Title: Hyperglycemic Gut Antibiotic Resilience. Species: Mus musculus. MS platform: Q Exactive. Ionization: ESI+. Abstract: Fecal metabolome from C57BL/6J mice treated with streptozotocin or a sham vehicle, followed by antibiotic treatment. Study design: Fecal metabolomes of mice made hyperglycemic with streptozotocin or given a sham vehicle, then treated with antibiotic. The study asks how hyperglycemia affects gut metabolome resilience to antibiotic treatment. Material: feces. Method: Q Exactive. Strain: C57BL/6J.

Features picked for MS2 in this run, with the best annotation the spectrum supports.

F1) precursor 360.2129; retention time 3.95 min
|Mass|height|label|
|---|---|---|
|72.081|160|C4H10N+|
|86.096|574|C5H12N+|
|87.044|107|C4H7O2+|
|102.055|273|C4H8NO2+|
|155.118|103|C8H15N2O+|
|156.102|99|C8H14NO2+|
|170.117|270|C9H16NO2+ loss of C7H14N2O4|
|201.123|198|C9H17N2O3+ loss of C7H13NO3|
|215.139|999|C10H19N2O3+ loss of C6H11NO3|
|243.133|262|C11H19N2O4+ loss of C5H11NO2|
Result: C16H30N3O6+; most likely C16H29N3O6 as [M+H]+. No structure assigned. Confidence 1.00.

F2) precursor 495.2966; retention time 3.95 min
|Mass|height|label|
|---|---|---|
|70.065|124|C4H8N+|
|84.081|365|C5H10N+|
|100.075|224|C5H10NO+|
|112.112|332|C7H14N+|
|155.118|164|C8H15N2O+|
|213.091|67|C14H13O2+|
|225.090|235|C15H13O2+|
|253.085|94|C16H13O3+|
|421.210|74|C25H29N2O4+ loss of C3H10N2|
|495.296|999|C28H39N4O4+ precursor|
Result: C28H39N4O4+; most likely C28H38N4O4 as [M+H]+. No structure assigned. Confidence 0.96.
Possible structures for C28H38N4O4 [M+H]+ (probability): O=C1CC2NCCCNCCCCN(CCCN1)C(=O)CCc1ccc(O)c(c1)Oc1ccc2cc1 (in silico) 0.17 | O=C1CC2NCCCNCCCCN(CCCN1)C(=O)C(Cc1ccc(O)cc1)c1cc2ccc1O (in silico) 0.03 | none of these 0.80

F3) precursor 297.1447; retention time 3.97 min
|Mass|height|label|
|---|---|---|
|84.081|410|C5H10N+|
|134.096|999|C9H12N+ loss of C5H9NO5|
|146.096|147|C10H12N+ loss of C4H9NO5|
|192.102|562|C11H14NO2+ loss of C3H7NO3|
|197.128|148|C10H17N2O2+ loss of C4H4O3|
|209.129|105|C11H17N2O2+ loss of C3H4O3|
|239.138|301|C12H19N2O3+ loss of C2H2O2|
|251.137|115||
|255.133|164|C12H19N2O4+ loss of C2H2O|
|297.144|299|C14H21N2O5+ precursor|
Result: C14H21N2O5+; most likely C14H20N2O5 as [M+H]+. No structure assigned. Confidence 0.97.

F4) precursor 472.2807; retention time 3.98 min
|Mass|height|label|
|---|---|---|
|70.065|92|C4H8N+|
|72.081|508|C4H10N+|
|84.081|169|C5H10N+|
|86.096|92|C5H12N+|
|107.049|492|C7H7O+|
|137.059|463|C8H9O2+|
|206.117|581|C12H16NO2+|
|236.127|284|C13H18NO3+|
|455.252|87|C26H35N2O5+ loss of NH3|
|472.280|999|C26H38N3O5+ precursor|
Result: C26H38N3O5+; most likely C26H37N3O5 as [M+H]+. No structure assigned. Confidence 0.92.
Possible structures for C26H37N3O5 [M+H]+ (probability): COc1cc(CCC(=O)NCCCN(CCCCN)C(=O)CCc2ccc(O)cc2)ccc1O (in silico) 0.12 | COc1cc(CCC(=O)N(CCCCN)CCCNC(=O)CCc2ccc(O)cc2)ccc1O (in silico) 0.05 | none of these 0.83

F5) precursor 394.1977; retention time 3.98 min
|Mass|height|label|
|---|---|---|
|72.081|414|C4H10N+|
|102.055|416|C4H8NO2+|
|120.081|918|C8H10N+|
|130.065|866|C9H8N+|
|156.102|236|C8H14NO2+|
|190.086|141|C11H12NO2+|
|201.123|610|C9H17N2O3+ loss of C10H11NO3|
|229.118|231|C10H17N2O4+ loss of C9H11NO2|
|249.123|999|C13H17N2O3+ loss of C6H11NO3|
|277.118|265|C14H17N2O4+ loss of C5H11NO2|
Result: C19H28N3O6+; most likely C19H27N3O6 as [M+H]+. No structure assigned. Confidence 0.99.
Possible structures for C19H27N3O6 [M+H]+ (probability): COC(=O)CC(N)C(=O)NC(Cc1ccccc1)C(=O)NC(C(=O)O)C(C)C (in silico) 0.14 | none of these 0.86

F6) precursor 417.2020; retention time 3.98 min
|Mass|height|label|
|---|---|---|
|70.065|130|C4H8N+|
|72.081|877|C4H10N+|
|84.081|128|C5H10N+|
|86.096|150|C5H12N+|
|116.070|133|C5H10NO2+|
|123.044|999|C7H7O2+|
|165.054|374|C9H9O3+|
|236.128|858|C13H18NO3+ loss of C9H11NO3|
|253.154|564|C13H21N2O3+ loss of C9H8O3|
|417.200|572|C22H29N2O6+ precursor|
Result: C22H29N2O6+; most likely C22H28N2O6 as [M+H]+. No structure assigned. Likely class: Phenols. Confidence 0.99.
Possible structures for C22H28N2O6 [M+H]+ (probability): O=C(CCc1ccc(O)c(O)c1)NCCCCNC(=O)CCc1ccc(O)c(O)c1 (in silico) 0.20 | O=C(CCc1ccc(O)cc1O)NCCCCNC(=O)CCc1ccc(O)cc1O 0.04 | none of these 0.76

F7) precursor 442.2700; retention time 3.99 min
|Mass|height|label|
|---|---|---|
|72.081|716|C4H10N+|
|100.076|60|C5H10NO+|
|107.049|770|C7H7O+|
|149.059|122|C9H9O2+|
|205.133|218|C12H17N2O+|
|206.117|999|C12H16NO2+|
|220.133|68|C13H18NO2+|
|277.191|66|C16H25N2O2+ loss of C9H11NO2|
|425.242|73|C25H33N2O4+ loss of NH3|
|442.269|968|C25H36N3O4+ precursor|
Result: C25H36N3O4+; most likely C25H35N3O4 as [M+H]+. No structure assigned. Confidence 0.98.
Possible structures for C25H35N3O4 [M+H]+ (probability): NCCCCN(CCCNC(=O)CCc1ccc(O)cc1)C(=O)CCc1ccc(O)cc1 (in silico) 0.17 | O=C(CCc1ccc(O)cc1)NCCCCNCCCNC(=O)CCc1ccc(O)cc1 (in silico) 0.03 | none of these 0.80

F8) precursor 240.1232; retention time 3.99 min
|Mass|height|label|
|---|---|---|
|59.049|122|C3H7O+ loss of C9H11NO3|
|69.070|78|C5H9+ loss of C7H9NO4|
|73.028|57|C3H5O2+ loss of C9H13NO2|
|103.075|90|C5H11O2+ loss of C7H7NO2|
|126.055|733|C6H8NO2+ loss of C6H10O2|
|194.117|61|C11H16NO2+ loss of CH2O2|
|240.122|999|C12H18NO4+ precursor|
Result: C12H18NO4+; most likely C12H17NO4 as [M+H]+. No structure assigned. Likely class: Carboxylic acids and derivatives. Confidence 0.97.
Possible structures for C12H17NO4 [M+H]+ (probability): Cc1cc(O)cc(=O)n1C(CC(C)C)C(=O)O 0.06 | Cc1c(O)c(=O)ccn1C(CC(C)C)C(=O)O 0.04 | none of these 0.90

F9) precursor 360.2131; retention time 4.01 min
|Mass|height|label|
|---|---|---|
|72.081|188|C4H10N+|
|86.096|628|C5H12N+|
|88.039|100|C3H6NO2+|
|102.055|278|C4H8NO2+|
|156.102|148|C8H14NO2+|
|170.117|240|C9H16NO2+ loss of C7H14N2O4|
|183.112|124|C9H15N2O2+ loss of C7H15NO4|
|201.123|256|C9H17N2O3+ loss of C7H13NO3|
|215.139|999|C10H19N2O3+ loss of C6H11NO3|
|243.134|227|C11H19N2O4+ loss of C5H11NO2|
Result: C16H30N3O6+; most likely C16H29N3O6 as [M+H]+. No structure assigned. Confidence 1.00.

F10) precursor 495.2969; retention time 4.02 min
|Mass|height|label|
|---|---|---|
|70.065|116|C4H8N+|
|84.081|358|C5H10N+|
|98.984|92||
|100.076|187|C5H10NO+|
|112.112|250|C7H14N+|
|155.118|159|C8H15N2O+|
|213.090|95|C14H13O2+|
|225.090|227|C15H13O2+|
|466.268|97|C27H36N3O4+ loss of CH3N|
|495.296|999|C28H39N4O4+ precursor|
Result: C28H39N4O4+; most likely C28H38N4O4 as [M+H]+. No structure assigned. Confidence 0.95.
Possible structures for C28H38N4O4 [M+H]+ (probability): O=C1CC2NCCCNCCCCN(CCCN1)C(=O)CCc1ccc(O)c(c1)Oc1ccc2cc1 (in silico) 0.17 | O=C1CC2NCCCNCCCCN(CCCN1)C(=O)C(Cc1ccc(O)cc1)c1cc2ccc1O (in silico) 0.03 | none of these 0.80

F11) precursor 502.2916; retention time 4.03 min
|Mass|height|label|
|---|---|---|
|70.065|176|C4H8N+|
|72.081|390|C4H10N+|
|84.081|206|C5H10N+|
|86.096|109|C5H12N+|
|100.076|68|C5H10NO+|
|137.059|999|C8H9O2+|
|179.070|134|C10H11O3+|
|235.144|68|C13H19N2O2+|
|236.127|589|C13H18NO3+|
|502.291|849|C27H40N3O6+ precursor|
Result: C27H40N3O6+; most likely C27H39N3O6 as [M+H]+. No structure assigned. Likely class: Phenols. Confidence 0.96.
Possible structures for C27H39N3O6 [M+H]+ (probability): COc1cc(CCC(=O)NCCCCNCCCNC(=O)CCc2ccc(O)c(OC)c2)ccc1O (in silico) 0.16 | COc1ccc(CCC(=O)NCCCCNCCCNC(=O)CCc2ccc(OC)c(O)c2)cc1O (in silico) 0.03 | none of these 0.81

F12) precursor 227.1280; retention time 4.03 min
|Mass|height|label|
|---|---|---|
|105.070|359|C8H9+ loss of C4H10O4|
|107.085|441|C8H11+ loss of C4H8O4|
|121.101|240|C9H13+ loss of C3H6O4|
|131.085|408|C10H11+ loss of C2H8O4|
|145.101|299|C11H13+ loss of CH6O4|
|149.096|999|C10H13O+ loss of C2H6O3|
|163.111|191|C11H15O+ loss of CH2O2 + H2O|
|167.106|935|C10H15O2+ loss of C2H4O2|
|191.106|230|C12H15O2+ loss of 2 H2O|
|209.117|221|C12H17O3+ loss of H2O|
Result: C12H19O4+; most likely C12H18O4 as [M+H]+. No structure assigned. Confidence 0.84.

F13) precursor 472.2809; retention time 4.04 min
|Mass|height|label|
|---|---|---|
|70.065|161|C4H8N+|
|72.081|642|C4H10N+|
|84.081|205|C5H10N+|
|86.096|101|C5H12N+|
|107.049|378|C7H7O+|
|137.059|434|C8H9O2+|
|206.117|497|C12H16NO2+|
|236.128|323|C13H18NO3+|
|455.253|101|C26H35N2O5+ loss of NH3|
|472.280|999|C26H38N3O5+ precursor|
Result: C26H38N3O5+; most likely C26H37N3O5 as [M+H]+. No structure assigned. Confidence 0.91.
Possible structures for C26H37N3O5 [M+H]+ (probability): COc1cc(CCC(=O)NCCCN(CCCCN)C(=O)CCc2ccc(O)cc2)ccc1O (in silico) 0.12 | COc1cc(CCC(=O)N(CCCCN)CCCNC(=O)CCc2ccc(O)cc2)ccc1O (in silico) 0.05 | none of these 0.83

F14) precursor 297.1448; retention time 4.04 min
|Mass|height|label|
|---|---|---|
|84.081|450|C5H10N+|
|126.055|127|C6H8NO2+ loss of C8H13NO3|
|134.096|999|C9H12N+ loss of C5H9NO5|
|192.102|415|C11H14NO2+ loss of C3H7NO3|
|197.129|121|C10H17N2O2+ loss of C4H4O3|
|239.138|279|C12H19N2O3+ loss of C2H2O2|
|251.140|164|C13H19N2O3+ loss of CH2O2|
|255.132|161||
|279.074|215||
|297.146|468|C14H21N2O5+ precursor|
Result: C14H21N2O5+; most likely C14H20N2O5 as [M+H]+. No structure assigned. Likely class: Carboxylic acids and derivatives. Confidence 0.93.

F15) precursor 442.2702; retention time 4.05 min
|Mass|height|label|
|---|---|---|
|72.081|721|C4H10N+|
|84.081|66|C5H10N+|
|107.049|759|C7H7O+|
|149.060|118|C9H9O2+|
|205.133|177|C12H17N2O+|
|206.117|937|C12H16NO2+|
|276.207|60|C16H26N3O+ loss of C9H10O3|
|277.190|63|C16H25N2O2+ loss of C9H11NO2|
|425.242|67|C25H33N2O4+ loss of NH3|
|442.269|999|C25H36N3O4+ precursor|
Result: C25H36N3O4+; most likely C25H35N3O4 as [M+H]+. No structure assigned. Likely class: Phenols. Confidence 0.98.
Possible structures for C25H35N3O4 [M+H]+ (probability): NCCCCN(CCCNC(=O)CCc1ccc(O)cc1)C(=O)CCc1ccc(O)cc1 (in silico) 0.17 | O=C(CCc1ccc(O)cc1)NCCCCNCCCNC(=O)CCc1ccc(O)cc1 (in silico) 0.03 | none of these 0.80

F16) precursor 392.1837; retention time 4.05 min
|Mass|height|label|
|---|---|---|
|70.028|212|C3H4NO+|
|70.065|207|C4H8N+|
|84.081|225|C5H10N+|
|86.096|567|C5H12N+|
|102.055|311|C4H8NO2+|
|170.117|222|C9H16NO2+|
|215.139|999|C10H19N2O3+ loss of C6H11NO3S|
|233.093|207||
|243.133|199|C11H19N2O4+ loss of C5H11NO2S|
|261.087|172||
Result: C16H30N3O6S+; most likely C16H29N3O6S as [M+H]+. No structure assigned. Confidence 0.92.

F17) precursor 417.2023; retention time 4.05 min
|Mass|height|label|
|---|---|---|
|70.065|203|C4H8N+|
|72.081|999|C4H10N+|
|84.081|177|C5H10N+|
|86.096|207|C5H12N+|
|116.070|108|C5H10NO2+|
|123.044|843|C7H7O2+|
|165.055|331|C9H9O3+|
|236.128|892|C13H18NO3+ loss of C9H11NO3|
|253.154|607|C13H21N2O3+ loss of C9H8O3|
|417.200|552|C22H29N2O6+ precursor|
Result: C22H29N2O6+; most likely C22H28N2O6 as [M+H]+. No structure assigned. Confidence 0.99.
Possible structures for C22H28N2O6 [M+H]+ (probability): O=C(CCc1ccc(O)c(O)c1)NCCCCNC(=O)CCc1ccc(O)c(O)c1 (in silico) 0.20 | O=C(CCc1ccc(O)cc1O)NCCCCNC(=O)CCc1ccc(O)cc1O 0.04 | none of these 0.76

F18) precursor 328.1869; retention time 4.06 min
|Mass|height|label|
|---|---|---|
|70.065|191|C4H8N+|
|72.081|140|C4H10N+|
|86.096|234|C5H12N+|
|115.050|451|C4H7N2O2+|
|138.091|162|C8H12NO+ loss of C7H14N2O4|
|141.102|120|C7H13N2O+ loss of C8H13NO4|
|155.118|615|C8H15N2O+ loss of C7H11NO4|
|183.113|999|C9H15N2O2+ loss of C6H11NO3|
|211.108|195|C10H15N2O3+ loss of C5H11NO2|
|282.181|515|C14H24N3O3+ loss of CH2O2|
Result: Best ion formula, uncertain: C15H26N3O5+. Confidence 0.77.

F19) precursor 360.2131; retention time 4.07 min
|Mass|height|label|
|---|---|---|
|70.029|98|C3H4NO+|
|72.081|209|C4H10N+|
|86.096|673|C5H12N+|
|88.039|105|C3H6NO2+|
|102.055|343|C4H8NO2+|
|156.102|159|C8H14NO2+|
|170.117|281|C9H16NO2+ loss of C7H14N2O4|
|201.123|284|C9H17N2O3+ loss of C7H13NO3|
|215.139|999|C10H19N2O3+ loss of C6H11NO3|
|243.133|224|C11H19N2O4+ loss of C5H11NO2|
Result: C16H30N3O6+; most likely C16H29N3O6 as [M+H]+. No structure assigned. Confidence 1.00.

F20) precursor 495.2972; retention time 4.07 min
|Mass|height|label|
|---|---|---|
|70.065|144|C4H8N+|
|84.081|456|C5H10N+|
|98.984|144||
|100.076|231|C5H10NO+|
|112.112|298|C7H14N+|
|155.010|128||
|155.118|128|C8H15N2O+|
|225.090|206|C15H13O2+|
|253.087|94|C16H13O3+|
|495.296|999|C28H39N4O4+ precursor|
Result: C28H39N4O4+; most likely C28H38N4O4 as [M+H]+. No structure assigned. Confidence 0.93.
Possible structures for C28H38N4O4 [M+H]+ (probability): O=C1CC2NCCCNCCCCN(CCCN1)C(=O)CCc1ccc(O)c(c1)Oc1ccc2cc1 (in silico) 0.17 | O=C1CC2NCCCNCCCCN(CCCN1)C(=O)C(Cc1ccc(O)cc1)c1cc2ccc1O (in silico) 0.03 | none of these 0.80

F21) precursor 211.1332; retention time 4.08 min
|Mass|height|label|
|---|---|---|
|69.070|198|C5H9+ (*CC=CCC)|
|91.054|235|C7H7+ loss of C5H12O3|
|93.070|191|C7H9+ loss of C5H10O3|
|105.070|260|C8H9+ loss of C4H10O3|
|109.065|230|C7H9O+ loss of C5H10O2|
|133.101|999|C10H13+ loss of C2H6O3|
|147.117|242|C11H15+ loss of CH2O2 + H2O|
|151.112|502|C10H15O+ (*C1CCC(=O)C1CC=CCC)|
|193.122|250|C12H17O2+ loss of H2O|
|211.129|241||
Result: Level 2: Jasmonic acid | C12H18O3 | [M+H]+ | CCC=CCC1C(=O)CCC1CC(=O)O

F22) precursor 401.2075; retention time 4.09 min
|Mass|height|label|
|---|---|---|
|72.081|999|C4H10N+|
|107.049|681|C7H7O+|
|123.044|673|C7H7O2+|
|149.059|101|C9H9O2+|
|165.054|222|C9H9O3+|
|220.133|527|C13H18NO2+ loss of C9H11NO3|
|236.128|480|C13H18NO3+ loss of C9H11NO2|
|237.159|340|C13H21N2O2+ loss of C9H8O3|
|253.154|361|C13H21N2O3+ loss of C9H8O2|
|401.206|559|C22H29N2O5+ precursor|
Result: C22H29N2O5+; most likely C22H28N2O5 as [M+H]+. No structure assigned. Confidence 0.99.
Possible structures for C22H28N2O5 [M+H]+ (probability): O=C(CCc1ccc(O)cc1)NCCCCNC(=O)CCc1ccc(O)c(O)c1 (in silico) 0.21 | none of these 0.79

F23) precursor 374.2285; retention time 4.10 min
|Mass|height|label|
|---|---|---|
|69.070|102|C5H9+|
|84.081|140|C5H10N+|
|86.096|644|C5H12N+|
|88.039|102|C3H6NO2+|
|102.055|310|C4H8NO2+|
|155.118|93|C8H15N2O+|
|156.102|145|C8H14NO2+|
|170.117|214|C9H16NO2+|
|215.139|999|C10H19N2O3+ loss of C7H13NO3|
|243.133|227|C11H19N2O4+ loss of C6H13NO2|
Result: C17H32N3O6+; most likely C17H31N3O6 as [M+H]+. No structure assigned. Confidence 0.97.

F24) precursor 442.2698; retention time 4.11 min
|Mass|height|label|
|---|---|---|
|72.081|678|C4H10N+|
|84.081|99|C5H10N+|
|107.049|671|C7H7O+|
|149.060|128|C9H9O2+|
|205.133|208|C12H17N2O+|
|206.117|999|C12H16NO2+|
|220.132|66|C13H18NO2+|
|276.207|67|C16H26N3O+ loss of C9H10O3|
|425.242|62|C25H33N2O4+ loss of NH3|
|442.269|906|C25H36N3O4+ precursor|
Result: C25H36N3O4+; most likely C25H35N3O4 as [M+H]+. No structure assigned. Confidence 0.98.
Possible structures for C25H35N3O4 [M+H]+ (probability): NCCCCN(CCCNC(=O)CCc1ccc(O)cc1)C(=O)CCc1ccc(O)cc1 (in silico) 0.17 | O=C(CCc1ccc(O)cc1)NCCCCNCCCNC(=O)CCc1ccc(O)cc1 (in silico) 0.03 | none of these 0.80

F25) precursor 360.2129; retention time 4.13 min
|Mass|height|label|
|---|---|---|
|70.065|161|C4H8N+|
|72.081|215|C4H10N+|
|86.096|760|C5H12N+|
|102.055|313|C4H8NO2+|
|170.060|325|C11H8NO+ loss of C5H22N2O5|
|170.117|221|C9H16NO2+ loss of C7H14N2O4|
|195.076|171|C9H11N2O3+ loss of C7H19NO3|
|201.123|344|C9H17N2O3+ loss of C7H13NO3|
|215.139|999|C10H19N2O3+ loss of C6H11NO3|
|243.133|253|C11H19N2O4+ loss of C5H11NO2|
Result: C16H30N3O6+; most likely C16H29N3O6 as [M+H]+. No structure assigned. Confidence 0.97.

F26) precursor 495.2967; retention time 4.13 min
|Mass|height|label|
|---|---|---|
|70.065|226|C4H8N+|
|84.081|540|C5H10N+|
|86.096|116|C5H12N+|
|98.984|308||
|100.076|247|C5H10NO+|
|112.112|316|C7H14N+|
|155.010|165||
|155.117|180|C8H15N2O+|
|225.091|230|C15H13O2+|
|495.298|999|C28H39N4O4+ precursor|
Result: C28H39N4O4+; most likely C28H38N4O4 as [M+H]+. No structure assigned. Confidence 0.90.
Possible structures for C28H38N4O4 [M+H]+ (probability): O=C1CC2NCCCNCCCCN(CCCN1)C(=O)CCc1ccc(O)c(c1)Oc1ccc2cc1 (in silico) 0.17 | O=C1CC2NCCCNCCCCN(CCCN1)C(=O)C(Cc1ccc(O)cc1)c1cc2ccc1O (in silico) 0.03 | none of these 0.80

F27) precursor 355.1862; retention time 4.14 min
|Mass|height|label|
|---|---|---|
|70.065|260|C4H8N+|
|84.081|604|C5H10N+|
|86.096|211|C5H12N+|
|122.096|276|C8H12N+|
|150.091|315|C9H12NO+|
|178.086|999|C10H12NO2+ loss of C7H15NO4|
|206.081|867|C11H12NO3+ loss of C6H15NO3|
|224.091|765|C11H14NO4+ loss of C6H13NO2|
|337.174|862|C17H25N2O5+ loss of H2O|
|355.187|369|C17H27N2O6+ precursor|
Result: C17H27N2O6+; most likely C17H26N2O6 as [M+H]+. No structure assigned. Confidence 0.89.

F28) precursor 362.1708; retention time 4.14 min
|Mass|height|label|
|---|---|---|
|70.029|167|C3H4NO+|
|72.081|69|C4H10N+|
|84.081|198|C5H10N+|
|86.096|119|C5H12N+|
|190.073|91|C10H10N2O2+•|
|191.081|68|C10H11N2O2+ loss of C8H13NO3|
|245.091|123|C13H13N2O3+ loss of C5H11NO2|
|275.138|184|C15H19N2O3+ loss of C3H5NO2|
|320.160|114|C16H22N3O4+ loss of C2H2O|
|362.169|999|C18H24N3O5+ precursor|
Result: Best ion formula, uncertain: C18H24N3O5+. Confidence 0.59.

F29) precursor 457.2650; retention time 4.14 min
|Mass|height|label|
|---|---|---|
|70.065|999|C4H8N+|
|72.081|338|C4H10N+|
|84.081|192|C5H10N+|
|86.096|600|C5H12N+|
|102.055|169|C4H8NO2+|
|116.070|389|C5H10NO2+|
|201.123|531|C9H17N2O3+|
|215.138|264|C10H19N2O3+|
|229.118|376|C10H17N2O4+|
|229.154|615|C11H21N2O3+|
Result: C21H37N4O7+; most likely C21H36N4O7 as [M+H]+. No structure assigned. Confidence 0.99.

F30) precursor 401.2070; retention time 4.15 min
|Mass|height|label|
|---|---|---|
|72.081|999|C4H10N+|
|107.049|614|C7H7O+|
|123.044|594|C7H7O2+|
|149.060|104|C9H9O2+|
|165.054|242|C9H9O3+|
|220.133|567|C13H18NO2+ loss of C9H11NO3|
|236.128|522|C13H18NO3+ loss of C9H11NO2|
|237.159|387|C13H21N2O2+ loss of C9H8O3|
|253.154|374|C13H21N2O3+ loss of C9H8O2|
|401.206|632|C22H29N2O5+ precursor|
Result: C22H29N2O5+; most likely C22H28N2O5 as [M+H]+. No structure assigned. Confidence 0.99.
Possible structures for C22H28N2O5 [M+H]+ (probability): O=C(CCc1ccc(O)cc1)NCCCCNC(=O)CCc1ccc(O)c(O)c1 (in silico) 0.21 | none of these 0.79

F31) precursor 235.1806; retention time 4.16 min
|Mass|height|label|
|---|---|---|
|86.096|999|C5H12N+ loss of C9H11NO|
|191.081|75||
|217.097|75||
|235.180|189|C14H23N2O+ precursor|
Result: C14H23N2O+; most likely C14H22N2O as [M+H]+. No structure assigned. Confidence 1.00.

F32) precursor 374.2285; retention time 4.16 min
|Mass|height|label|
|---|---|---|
|86.096|618|C5H12N+|
|87.044|60|C4H7O2+|
|88.039|70|C3H6NO2+|
|102.055|237|C4H8NO2+|
|114.055|59|C5H8NO2+|
|155.118|57|C8H15N2O+|
|156.102|75|C8H14NO2+|
|170.117|270|C9H16NO2+|
|215.139|999|C10H19N2O3+ loss of C7H13NO3|
|243.133|225|C11H19N2O4+ loss of C6H13NO2|
Result: C17H32N3O6+; most likely C17H31N3O6 as [M+H]+. No structure assigned. Likely class: Polypeptides. Confidence 0.98.

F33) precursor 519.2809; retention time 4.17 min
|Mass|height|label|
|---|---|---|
|70.065|383|C4H8N+|
|86.096|601|C5H12N+|
|98.060|316|C5H8NO+|
|116.070|973|C5H10NO2+|
|120.081|999|C8H10N+|
|211.144|431|C11H19N2O2+|
|229.154|112|C11H21N2O3+|
|239.139|479|C12H19N2O3+|
|263.138|491|C14H19N2O3+|
|386.206|164|C21H28N3O4+ loss of C5H11NO3|
Result: C26H39N4O7+; most likely C26H38N4O7 as [M+H]+. No structure assigned. Likely class: Carboxylic acids and derivatives. Confidence 0.97.

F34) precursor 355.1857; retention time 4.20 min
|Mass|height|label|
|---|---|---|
|70.065|285|C4H8N+|
|84.081|486|C5H10N+|
|122.096|254|C8H12N+|
|150.090|311|C9H12NO+|
|178.086|999|C10H12NO2+ loss of C7H15NO4|
|206.081|811|C11H12NO3+ loss of C6H15NO3|
|224.091|695|C11H14NO4+ loss of C6H13NO2|
|261.021|599||
|337.174|821|C17H25N2O5+ loss of H2O|
|355.184|420|C17H27N2O6+ precursor|
Result: C17H27N2O6+; most likely C17H26N2O6 as [M+H]+. No structure assigned. Confidence 0.88.

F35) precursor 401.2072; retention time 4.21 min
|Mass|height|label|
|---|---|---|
|72.081|999|C4H10N+|
|84.081|248|C5H10N+|
|107.049|688|C7H7O+|
|123.044|534|C7H7O2+|
|165.055|172|C9H9O3+|
|220.133|486|C13H18NO2+ loss of C9H11NO3|
|236.128|535|C13H18NO3+ loss of C9H11NO2|
|237.160|317|C13H21N2O2+ loss of C9H8O3|
|253.154|353|C13H21N2O3+ loss of C9H8O2|
|401.206|567|C22H29N2O5+ precursor|
Result: C22H29N2O5+; most likely C22H28N2O5 as [M+H]+. No structure assigned. Confidence 0.97.
Possible structures for C22H28N2O5 [M+H]+ (probability): O=C(CCc1ccc(O)cc1)NCCCCNC(=O)CCc1ccc(O)c(O)c1 (in silico) 0.21 | none of these 0.79

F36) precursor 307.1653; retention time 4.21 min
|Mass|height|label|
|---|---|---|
|81.070|79|C6H9+|
|124.076|109|C7H10NO+ loss of C9H13NO3|
|136.076|556|C8H10NO+ loss of C8H13NO3|
|138.091|502|C8H12NO+ loss of C8H11NO3|
|152.070|161|C8H10NO2+ loss of C8H13NO2|
|164.070|999|C9H10NO2+ loss of C7H13NO2|
|170.081|87|C8H12NO3+ loss of C8H11NO|
|182.081|239|C9H12NO3+ loss of C7H11NO|
|289.154|78|C16H21N2O3+ loss of H2O|
|307.164|100|C16H23N2O4+ precursor|
Result: Best ion formula, uncertain: C16H23N2O4+. Confidence 0.72.

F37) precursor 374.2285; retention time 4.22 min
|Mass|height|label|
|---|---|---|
|86.096|614|C5H12N+|
|87.044|64|C4H7O2+|
|88.039|82|C3H6NO2+|
|102.055|236|C4H8NO2+|
|114.055|48|C5H8NO2+|
|155.118|53|C8H15N2O+|
|156.102|80|C8H14NO2+|
|170.117|230|C9H16NO2+|
|215.139|999|C10H19N2O3+ loss of C7H13NO3|
|243.133|219|C11H19N2O4+ loss of C6H13NO2|
Result: C17H32N3O6+; most likely C17H31N3O6 as [M+H]+. No structure assigned. Confidence 0.98.

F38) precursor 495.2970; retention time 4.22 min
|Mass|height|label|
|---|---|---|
|70.065|183|C4H8N+|
|84.081|461|C5H10N+|
|98.984|300||
|100.076|133|C5H10NO+|
|112.112|245|C7H14N+|
|155.010|251||
|155.118|176|C8H15N2O+|
|225.090|200|C15H13O2+|
|253.086|105|C16H13O3+|
|495.296|999|C28H39N4O4+ precursor|
Result: C28H39N4O4+; most likely C28H38N4O4 as [M+H]+. No structure assigned. Confidence 0.90.
Possible structures for C28H38N4O4 [M+H]+ (probability): O=C1CC2NCCCNCCCCN(CCCN1)C(=O)CCc1ccc(O)c(c1)Oc1ccc2cc1 (in silico) 0.17 | O=C1CC2NCCCNCCCCN(CCCN1)C(=O)C(Cc1ccc(O)cc1)c1cc2ccc1O (in silico) 0.03 | none of these 0.80
